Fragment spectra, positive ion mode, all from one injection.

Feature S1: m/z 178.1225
55.935 9, 58.066 195 <C3H8N+>, 59.069 8, 59.073 18, 88.022 10, 88.968 7, 91.054 106 <C7H7+ (C4H9NO lost)>, 92.057 9, 119.049 460 <C8H7O+ (C3H9N lost)>, 120.052 39, 125.961 5, 128.951 35, 135.945 13, 145.028 7, 146.961 22, 153.956 7, 155.974 14, 178.122 1000 <precursor>
Annotation?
Composition C11H16NO+; not identified further. Likely class: Benzene and substituted derivatives. Eluted at 91 s.
Ranked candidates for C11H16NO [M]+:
  (3-formylphenyl)methyl-trimethylazanium, C[N+](C)(C)Cc1cccc(C=O)c1 34%
  (2-formylphenyl)methyl-trimethylazanium, C[N+](C)(C)Cc1ccccc1C=O 27%
  trimethyl(phenacyl)azanium, C[N+](C)(C)CC(=O)c1ccccc1 16%
  (4-formylphenyl)methyl-trimethylazanium, C[N+](C)(C)Cc1ccc(C=O)cc1 4%
  not listed 19%

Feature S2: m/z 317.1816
70.065 119 <C4H8N+>, 72.081 185 <C4H10N+>, 84.045 238 <C4H6NO+>, 84.081 139 <C5H10N+>, 86.096 1000 <C5H12N+>, 102.055 211 <C4H8NO2+>, 116.071 232 <C5H10NO2+>, 124.039 236 <C6H6NO2+>, 132.102 551 <C6H14NO2+>, 141.066 832 <C6H9N2O2+>, 143.118 167 <C7H15N2O+>, 149.059 117 <C9H9O2+>, 158.092 231 <C6H12N3O2+>, 159.076 937 <C6H11N2O3+>, 169.061 202 <C7H9N2O3+>, 173.128 408 <C8H17N2O2+>, 184.097 346 <C9H14NO3+>, 186.087 433 <C7H12N3O3+>, 187.071 512 <C7H11N2O4+>, 189.123 155 <C8H17N2O3+>, 201.123 159 <C9H17N2O3+>, 254.149 187 <C12H20N3O3+ (CH5NO2 lost)>
Which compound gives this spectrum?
Ion C13H25N4O5+, likely [M+H]+ of C13H24N4O5; structure open. Eluted at 54 s.

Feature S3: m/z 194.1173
58.066 161 <C3H8N+>, 59.050 32 <C3H7O+>, 70.065 9, 72.081 10, 89.060 39, 91.054 20, 107.049 29 <C7H7O+ (C4H9NO lost)>, 135.044 543 <C8H7O2+ (C3H9N lost)>, 135.080 8, 136.047 53, 141.970 24, 142.978 19, 145.028 80, 147.063 17, 149.060 30 <C9H9O2+ (C2H7N lost)>, 153.055 20, 163.039 10, 165.055 9, 170.973 40, 172.044 8, 177.055 135, 194.117 1000 <precursor>
Annotation?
Composition C11H16NO2+; not identified further. Eluted at 93 s.
Ranked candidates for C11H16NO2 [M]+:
  (4-carboxyphenyl)methyl-trimethylazanium, C[N+](C)(C)Cc1ccc(C(=O)O)cc1 15%
  not listed 85%

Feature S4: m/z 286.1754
70.065 1000 <C4H8N+>, 71.069 23, 72.081 119 <C4H10N+>, 74.060 40, 84.044 23 <C4H6NO+>, 84.081 83 <C5H10N+>, 86.096 277 <C5H12N+>, 116.070 68 <C5H10NO2+>, 127.086 604 <C6H11N2O+>, 128.070 20, 129.102 80 <C6H13N2O+>, 132.102 25 <C6H14NO2+>, 142.123 171, 144.101 43, 155.081 392 <C7H11N2O2+>, 229.154 107 <C11H21N2O3+ (C2H3NO lost)>, 230.138 24, 230.158 22, 251.094 63, 269.148 23, 269.195 46, 286.175 133 <precursor>
Identity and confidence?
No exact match. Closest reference: diprotin A, CCC(C)C(N)C(=O)N1CCCC1C(=O)NC(C(=O)O)C(C)CC ([M+H]+ 342.2387), shifted by -56.0626 (-C4H8). Likely C13H23N3O4, observed as [M+H]+. The scaffold is a hypothesis. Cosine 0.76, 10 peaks. Eluted at 90 s.

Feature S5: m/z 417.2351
70.065 342 <C4H8N+>, 72.081 458 <C4H10N+>, 84.044 40, 84.081 172 <C5H10N+>, 86.096 1000 <C5H12N+>, 87.100 52, 110.071 57 <C5H8N3+>, 116.071 108 <C5H10NO2+>, 129.102 150 <C6H13N2O+>, 130.049 47 <C5H8NO3+>, 130.086 41 <C6H12NO2+>, 140.068 66, 143.118 63 <C7H15N2O+>, 148.060 40 <C5H10NO4+>, 171.112 51 <C8H15N2O2+>, 185.164 33, 186.123 57 <C8H16N3O2+>, 199.180 132 <C11H23N2O+>, 217.118 107 <C9H17N2O4+>, 229.155 100 <C11H21N2O3+>, 247.130 38, 261.143 65 <C11H21N2O5+>
What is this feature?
Ion C18H33N4O7+, likely [M+H]+ of C18H32N4O7; structure open. Likely class: Polypeptides. Eluted at 94 s.

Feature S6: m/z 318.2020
60.045 67 <C2H6NO+>, 70.065 19, 72.081 202 <C4H10N+>, 84.081 18, 86.096 124 <C5H12N+>, 87.055 103 <C3H7N2O+>, 114.091 83 <C6H12NO+>, 129.102 14, 132.102 56 <C6H14NO2+>, 158.044 12, 159.113 1000 <C7H15N2O2+>, 160.117 81, 173.128 161 <C8H17N2O2+>, 174.132 20, 187.108 253 <C8H15N2O3+>, 188.111 23, 201.123 35, 231.170 14
Annotation?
Ion C14H28N3O5+, likely [M+H]+ of C14H27N3O5; structure open. Likely class: Carboxylic acids and derivatives. Eluted at 109 s.
Ranked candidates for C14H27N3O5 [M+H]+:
  Ser-Val-Leu, CC(C)CC(NC(=O)C(NC(=O)C(N)CO)C(C)C)C(=O)O 15%
  Ser-Val-Ile, CCC(C)C(NC(=O)C(NC(=O)C(N)CO)C(C)C)C(=O)O 12%
  not listed 73%

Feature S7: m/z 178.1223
58.066 227 <C3H8N+>, 59.073 17, 79.054 9, 88.022 17, 91.054 141 <C7H7+ (C4H9NO lost)>, 92.058 9, 93.070 13, 105.070 11, 107.086 14, 117.070 10, 119.049 516 <C8H7O+ (C3H9N lost)>, 119.085 28 <C9H11+ (C2H5NO lost)>, 120.052 49, 128.951 19, 131.085 19, 133.101 64 <C10H13+ (CH3NO lost)>, 134.105 9, 135.117 33 <C10H15+ (HNCO lost)>, 145.028 15, 159.080 14, 159.117 12, 178.122 1000 <precursor>
Which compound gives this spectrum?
Composition C11H16NO+; not identified further. Eluted at 134 s.
Ranked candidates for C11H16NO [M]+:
  (3-formylphenyl)methyl-trimethylazanium, C[N+](C)(C)Cc1cccc(C=O)c1 8%
  (2-formylphenyl)methyl-trimethylazanium, C[N+](C)(C)Cc1ccccc1C=O 5%
  not listed 87%

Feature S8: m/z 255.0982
68.050 66 <C4H6N+>, 70.065 369 <C4H8N+>, 84.081 61 <C5H10N+>, 84.960 104, 116.071 423 <C5H10NO2+>, 120.081 670 <C8H10N+>, 147.091 402 <C9H11N2+>, 148.076 251 <C9H10NO+>, 164.070 851 <C9H10NO2+ (C2H5NO3 lost)>, 165.074 94, 165.102 123 <C9H13N2O+ (C2H2O4 lost)>, 183.113 102 <C9H15N2O2+ (C2O3 lost)>, 191.081 1000 <C10H11N2O2+ (CH2O2 + H2O lost)>, 192.065 61 <C10H10NO3+ (CH5NO2 lost)>, 192.085 139, 209.092 219 <C10H13N2O3+ (CH2O2 lost)>, 211.108 66 <C10H15N2O3+ (CO2 lost)>, 213.923 92, 232.928 158, 237.087 66 <C11H13N2O4+ (H2O lost)>, 250.938 73, 255.097 205 <precursor>
Identity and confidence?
Composition C11H15N2O5+; not identified further. Likely class: Carboxylic acids and derivatives. Eluted at 82 s.

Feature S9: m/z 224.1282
58.066 144 <C3H8N+>, 60.081 63 <C3H10N+>, 79.054 94 <C6H7+>, 91.054 68 <C7H7+>, 93.070 318 <C7H9+>, 107.085 53 <C8H11+>, 113.964 90, 121.065 221 <C8H9O+>, 134.096 72 <C9H12N+ (C3H6O3 lost)>, 137.059 55 <C8H9O2+ (C4H9NO lost)>, 137.964 46, 141.959 78, 155.975 169, 156.983 55, 159.969 45, 161.107 49, 165.055 472 <C9H9O3+ (C3H9N lost)>, 166.058 43, 177.956 118, 179.070 77 <C10H11O3+ (C2H7N lost)>, 200.972 157, 224.128 1000 <precursor>
What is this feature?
Composition C12H18NO3+; not identified further. Eluted at 86 s.

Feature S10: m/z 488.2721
55.055 41 <C4H7+>, 70.065 121 <C4H8N+>, 72.081 1000 <C4H10N+>, 73.084 36, 84.045 100 <C4H6NO+>, 84.081 41 <C5H10N+>, 86.096 264 <C5H12N+>, 101.071 45 <C4H9N2O+>, 102.055 37, 117.102 268 <C5H13N2O+>, 129.102 73 <C6H13N2O+>, 132.102 139 <C6H14NO2+>, 194.081 54 <C10H12NO3+>, 197.128 80 <C10H17N2O2+>, 201.123 35, 211.108 151 <C10H15N2O3+>, 215.139 40, 228.134 383 <C10H18N3O3+>, 242.150 37, 243.134 187 <C11H19N2O4+>, 261.144 41 <C11H21N2O5+>, 357.178 76 <C15H25N4O6+>
What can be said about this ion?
Ion C21H38N5O8+, likely [M+H]+ of C21H37N5O8; structure open. Eluted at 106 s.
Ranked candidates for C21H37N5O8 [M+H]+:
  CC(C)CC(NC(=O)C(CCC(=O)O)NC(=O)C(CCC(N)=O)NC(=O)C(N)C(C)C)C(=O)O (in silico) 9%
  CCC(C)C(NC(=O)C(CCC(=O)O)NC(=O)C(CCC(N)=O)NC(=O)C(N)C(C)C)C(=O)O (in silico) 4%
  not listed 87%

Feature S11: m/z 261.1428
57.070 39, 69.070 16, 84.044 198 <C4H6NO+>, 84.081 32, 86.096 1000 <C5H12N+>, 87.100 50, 101.071 62, 102.055 32 <C4H8NO2+>, 120.080 15, 129.066 85, 130.050 88 <C5H8NO3+>, 132.102 669 <C6H14NO2+>, 133.105 53, 143.118 88, 170.117 17 <C9H16NO2+ (C2H5NO3 lost)>, 189.123 144, 198.112 120 <C10H16NO3+ (CH5NO2 lost)>, 199.116 13, 205.123 13, 237.908 16, 244.117 85 <C11H18NO5+ (NH3 lost)>, 261.145 98 <precursor>
Best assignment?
Tentative: gamma-Glutamylleucine (C11H20N2O5, [M+H]+), CC(C)CC(NC(=O)CCC(N)C(=O)O)C(=O)O, or a close isomer. Class: Organic acids and derivatives > Carboxylic acids and derivatives. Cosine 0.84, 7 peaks. Eluted at 60 s.

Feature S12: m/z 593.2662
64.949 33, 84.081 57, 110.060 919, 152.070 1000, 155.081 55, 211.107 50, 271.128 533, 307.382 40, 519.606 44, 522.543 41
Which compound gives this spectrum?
No annotation. Eluted at 89 s.

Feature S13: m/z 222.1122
58.066 188 <C3H8N+>, 59.073 12, 70.065 19 <C4H8N+>, 90.977 62, 91.054 50 <C7H7+ benzyl/tropylium>, 119.049 165 <C8H7O+>, 120.052 12, 120.081 1000 <C8H10N+ phenylalanine immonium>, 131.049 25 <C9H7O+ (C3H9NO2 lost)>, 135.044 45 <C8H7O2+ (C4H9NO lost)>, 149.060 20 <C9H9O2+ (piece *C(Cc1ccccc1)C(=O)O)>, 158.060 22 <C10H8NO+ (C2H8O2 lost)>, 163.039 62 <C9H7O3+ (C3H9N lost)>, 166.086 659 <C9H12NO2+ (piece *NC(Cc1ccccc1)C(=O)O)>, 175.087 70, 176.981 20, 177.102 246, 178.123 151 <C11H16NO+ (CO2 lost)>, 199.996 27, 222.113 349 <precursor>
Annotation?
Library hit: CCC(=O)NC(Cc1ccccc1)C(=O)O; C12H15NO3; [M+H]+. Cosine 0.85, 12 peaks. Eluted at 63 s.

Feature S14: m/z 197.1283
68.050 28, 84.081 296 <C5H10N+>, 85.084 12, 93.070 21, 109.065 18, 113.964 16, 120.081 12, 126.955 11, 130.086 149 <C6H12NO2+ (C4H5N lost)>, 131.090 10, 134.096 1000 <C9H12N+ (CH5NO2 lost)>, 135.100 106, 137.059 37, 151.123 15, 152.107 10, 174.985 27, 178.050 12, 180.101 16, 197.128 247 <precursor>
What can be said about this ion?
Composition C10H17N2O2+; not identified further. Likely class: Carboxylic acids and derivatives. Eluted at 91 s.

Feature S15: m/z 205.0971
118.065 69 <C8H8N+ (C3H5NO2 lost)>, 132.081 41 <C9H10N+ (C2H3NO2 lost)>, 144.081 106 <C10H10N+ (CH3NO2 lost)>, 145.084 16, 146.060 720 <C9H8NO+ (C2H5NO lost)>, 147.063 79, 159.092 80 <C10H11N2+ (CH2O2 lost)>, 160.076 10 <C10H10NO+ (CH3NO lost)>, 160.095 10, 170.060 37 <C11H8NO+ (H2O + NH3 lost)>, 188.070 1000 <C11H10NO2+ (NH3 lost)>, 189.074 145, 205.097 10 <precursor>
Best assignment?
C11H12N2O2, seen as [M+H]+. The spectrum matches Tryptophan, NC(Cc1c[nH]c2ccccc12)C(=O)O (MSI level 2). The isomer O=C(O)CNCc1c[nH]c2ccccc12 fits about as well. Compound class: Organoheterocyclic compounds / Indoles and derivatives. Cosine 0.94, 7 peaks. Eluted at 69 s.

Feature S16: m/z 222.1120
58.066 404 <C3H8N+>, 59.073 35, 73.029 21 <C3H5O2+>, 84.960 24, 90.977 132, 91.054 143 <C7H7+>, 117.069 20 <C9H9+>, 118.041 21, 119.049 444 <C8H7O+>, 120.052 27, 133.065 27 <C9H9O+ (C3H7NO2 lost)>, 135.044 104 <C8H7O2+ (C4H9NO lost)>, 153.979 16, 159.082 18, 163.039 170 <C9H7O3+ (C3H9N lost)>, 163.076 30 <C10H11O2+ (C2H5NO lost)>, 174.986 16, 176.981 36, 178.123 407 <C11H16NO+ (CO2 lost)>, 179.125 62, 199.996 31, 222.113 1000 <precursor>
Best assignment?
Composition C12H16NO3+; not identified further. Eluted at 76 s.
Ranked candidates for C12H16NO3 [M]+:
  C[N+](C)(C)CC(=O)c1ccc(C(=O)O)cc1 (in silico) 9%
  C[N+](C)(C)C(C(=O)O)C(=O)c1ccccc1 (in silico) 7%
  not listed 84%

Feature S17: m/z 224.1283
58.066 138 <C3H8N+>, 60.081 59 <C3H10N+>, 79.055 95 <C6H7+>, 91.054 52 <C7H7+>, 93.070 278 <C7H9+>, 113.963 70, 119.049 45 <C8H7O+>, 121.065 181 <C8H9O+>, 136.076 110 <C8H10NO+ (C4H8O2 lost)>, 137.964 44, 155.975 217, 156.982 62, 159.969 61, 165.055 537 <C9H9O3+ (C3H9N lost)>, 166.058 39, 177.957 111, 184.005 42, 199.996 24, 200.972 157, 202.008 87, 220.020 123, 224.128 1000 <precursor>
Identity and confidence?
Composition C12H18NO3+; not identified further. Eluted at 73 s.

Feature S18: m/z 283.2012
70.065 32, 81.070 29, 82.065 778 <C5H8N+>, 83.068 42, 84.081 1000 <C5H10N+>, 85.084 55, 93.070 15, 95.086 18, 98.060 87 <C5H8NO+>, 130.086 267 <C6H12NO2+>, 154.123 97 <C9H16NO+>, 156.138 69 <C9H18NO+>, 168.138 41 <C10H18NO+>, 192.174 33, 202.158 70 <C14H20N+ (CH7NO3 lost)>, 219.186 285 <C14H23N2+ (CH2O2 + H2O lost)>, 220.189 58, 224.037 16, 233.096 44, 237.196 582 <C14H25N2O+ (CH2O2 lost)>, 238.200 96, 283.201 627 <precursor>
What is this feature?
Composition C15H27N2O3+; not identified further. Likely class: Carboxylic acids and derivatives. Eluted at 148 s.

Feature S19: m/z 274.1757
70.065 44 <C4H8N+>, 72.081 92 <C4H10N+>, 84.081 129 <C5H10N+>, 84.960 46, 86.096 539 <C5H12N+>, 98.060 25, 115.086 1000 <C5H11N2O+>, 116.090 28, 121.064 29, 126.022 30, 129.102 82 <C6H13N2O+>, 132.102 556 <C6H14NO2+>, 143.081 689 <C6H11N2O2+>, 144.085 83, 149.059 29, 157.133 80 <C8H17N2O+>, 203.138 226 <C9H19N2O3+ (C3H5NO lost)>, 204.933 38, 215.053 119, 232.927 239, 238.179 30, 250.939 90
Identity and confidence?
Ion C12H24N3O4+, likely [M+H]+ of C12H23N3O4; structure open. Eluted at 64 s.
Ranked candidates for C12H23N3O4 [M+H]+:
  Ala-Ala-Leu, CC(C)CC(NC(=O)C(C)NC(=O)C(C)N)C(=O)O 19%
  Ala-Ala-Ile, CCC(C)C(NC(=O)C(C)NC(=O)C(C)N)C(=O)O 14%
  not listed 67%

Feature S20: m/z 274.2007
56.965 6, 70.065 29 <C4H8N+>, 72.081 38 <C4H10N+>, 84.081 24 <C5H10N+>, 84.960 27, 86.096 30 <C5H12N+>, 95.086 8, 129.102 24, 194.191 62 <C13H24N+ (CH4O4 lost)>, 195.193 6, 196.169 117 <C12H22NO+ (C2H6O3 lost)>, 197.173 8, 214.180 35 <C12H24NO2+ (C2H4O2 lost)>, 214.917 6, 215.052 24, 220.169 10 <C14H22NO+ (3 H2O lost)>, 232.928 49, 238.180 22 <C14H24NO2+ (2 H2O lost)>, 250.938 24, 256.190 208 <C14H26NO3+ (H2O lost)>, 257.194 41, 274.201 1000 <precursor>
Best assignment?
Ion C14H28NO4+, likely [M+H]+ of C14H27NO4; structure open. Eluted at 76 s.
Ranked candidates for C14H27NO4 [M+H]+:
  CC1NC(CCCCCC(O)CC(=O)O)CCC1O (in silico) 15%
  CCCC(O)CC1CCCC(CC(O)CC(=O)O)N1 (in silico) 4%
  not listed 81%

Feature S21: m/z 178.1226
55.935 10, 58.066 215 <C3H8N+>, 59.069 8, 59.073 18, 88.022 14, 88.968 6, 91.054 112 <C7H7+ (C4H9NO lost)>, 92.057 10, 107.950 5, 119.049 483 <C8H7O+ (C3H9N lost)>, 120.052 50, 128.951 28, 133.101 6, 135.945 11, 145.028 11, 146.961 17, 155.975 15, 178.122 1000 <precursor>
Annotation?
Composition C11H16NO+; not identified further. Likely class: Benzene and substituted derivatives. Eluted at 111 s.
Ranked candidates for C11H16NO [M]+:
  (3-formylphenyl)methyl-trimethylazanium, C[N+](C)(C)Cc1cccc(C=O)c1 34%
  (2-formylphenyl)methyl-trimethylazanium, C[N+](C)(C)Cc1ccccc1C=O 27%
  trimethyl(phenacyl)azanium, C[N+](C)(C)CC(=O)c1ccccc1 16%
  (4-formylphenyl)methyl-trimethylazanium, C[N+](C)(C)Cc1ccc(C=O)cc1 4%
  not listed 19%

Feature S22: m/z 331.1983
70.065 295 <C4H8N+>, 72.081 520 <C4H10N+>, 84.044 103 <C4H6NO+>, 84.081 143 <C5H10N+>, 86.096 1000 <C5H12N+>, 89.071 283 <C3H9N2O+>, 116.070 177 <C5H10NO2+>, 128.070 139 <C6H10NO2+>, 129.066 128 <C5H9N2O2+>, 129.102 90 <C6H13N2O+>, 132.102 272 <C6H14NO2+>, 149.060 447 <C9H9O2+>, 154.097 86 <C7H12N3O+>, 155.081 230 <C7H11N2O2+>, 183.076 158 <C8H11N2O3+>, 185.165 354 <C10H21N2O+>, 186.124 112 <C8H16N3O2+>, 199.180 98 <C11H23N2O+>, 200.104 212 <C8H14N3O3+>, 202.086 152 <C12H12NO2+>, 213.160 176 <C11H21N2O2+>, 217.118 215 <C9H17N2O4+>
Annotation?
Ion C14H27N4O5+, likely [M+H]+ of C14H26N4O5; structure open. Eluted at 61 s.
Ranked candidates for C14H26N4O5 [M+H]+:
  Gln-Ala-Ile, CCC(C)C(NC(=O)C(C)NC(=O)C(N)CCC(N)=O)C(=O)O 6%
  Gln-Ala-Leu, CC(C)CC(NC(=O)C(C)NC(=O)C(N)CCC(N)=O)C(=O)O 5%
  not listed 89%

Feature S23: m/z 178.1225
55.935 9, 58.066 181 <C3H8N+>, 59.069 7, 59.073 15, 88.022 14, 90.948 5, 91.054 105 <C7H7+ (C4H9NO lost)>, 92.058 9, 119.049 469 <C8H7O+ (C3H9N lost)>, 120.052 47, 128.951 30, 134.096 9, 135.945 8, 145.028 8, 146.961 17, 153.955 6, 155.975 15, 178.122 1000 <precursor>
What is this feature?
Composition C11H16NO+; not identified further. Likely class: Benzene and substituted derivatives. Eluted at 101 s.
Ranked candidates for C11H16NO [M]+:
  (3-formylphenyl)methyl-trimethylazanium, C[N+](C)(C)Cc1cccc(C=O)c1 34%
  (2-formylphenyl)methyl-trimethylazanium, C[N+](C)(C)Cc1ccccc1C=O 27%
  trimethyl(phenacyl)azanium, C[N+](C)(C)CC(=O)c1ccccc1 16%
  (4-formylphenyl)methyl-trimethylazanium, C[N+](C)(C)Cc1ccc(C=O)cc1 4%
  not listed 19%

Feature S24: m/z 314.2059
70.065 118 <C4H8N+>, 72.081 286 <C4H10N+>, 84.081 62 <C5H10N+>, 86.096 71 <C5H12N+>, 95.060 73 <C5H7N2+>, 104.052 24, 105.034 123 <C7H5O+>, 110.071 419 <C5H8N3+>, 116.070 429 <C5H10NO2+>, 129.102 61 <C6H13N2O+>, 130.086 86 <C6H12NO2+>, 149.060 673 <C9H9O2+>, 153.065 21, 156.077 215 <C6H10N3O2+>, 171.076 67 <C7H11N2O3+>, 171.149 196 <C9H19N2O+>, 199.144 66 <C10H19N2O2+>, 268.097 146, 268.201 226 <C14H26N3O2+ (CH2O2 lost)>, 269.206 34, 286.104 23, 314.206 1000 <precursor>
What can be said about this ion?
Ion C15H28N3O4+, likely [M+H]+ of C15H27N3O4; structure open. Eluted at 68 s.
Ranked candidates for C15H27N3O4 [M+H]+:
  Val-Val-Pro, CC(C)C(N)C(=O)NC(C(=O)N1CCCC1C(=O)O)C(C)C 28%
  not listed 72%

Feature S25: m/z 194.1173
58.066 156 <C3H8N+>, 59.050 9, 70.065 10, 89.060 39, 91.054 7, 107.049 29 <C7H7O+ (C4H9NO lost)>, 129.020 53, 133.101 7, 135.044 472 <C8H7O2+ (C3H9N lost)>, 135.117 9, 136.047 40, 138.026 76, 138.066 11, 141.970 17, 142.978 11, 145.028 76, 149.059 31 <C9H9O2+ (C2H7N lost)>, 163.039 7, 170.973 44, 177.054 115, 177.090 10, 194.117 1000 <precursor>
Which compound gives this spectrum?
Composition C11H16NO2+; not identified further. Eluted at 83 s.
Ranked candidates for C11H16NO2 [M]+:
  (4-carboxyphenyl)methyl-trimethylazanium, C[N+](C)(C)Cc1ccc(C(=O)O)cc1 15%
  not listed 85%

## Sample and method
Source: Mus musculus
Acquired on: Q Exactive
Study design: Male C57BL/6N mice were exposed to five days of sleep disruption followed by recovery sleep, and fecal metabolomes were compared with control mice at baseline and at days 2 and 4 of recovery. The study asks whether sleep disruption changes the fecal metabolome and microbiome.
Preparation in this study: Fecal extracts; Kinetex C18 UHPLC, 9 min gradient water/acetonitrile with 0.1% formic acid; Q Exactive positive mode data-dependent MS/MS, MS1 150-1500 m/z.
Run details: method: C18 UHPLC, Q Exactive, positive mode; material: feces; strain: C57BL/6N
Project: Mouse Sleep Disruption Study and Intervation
Keywords: Sleep Disruption
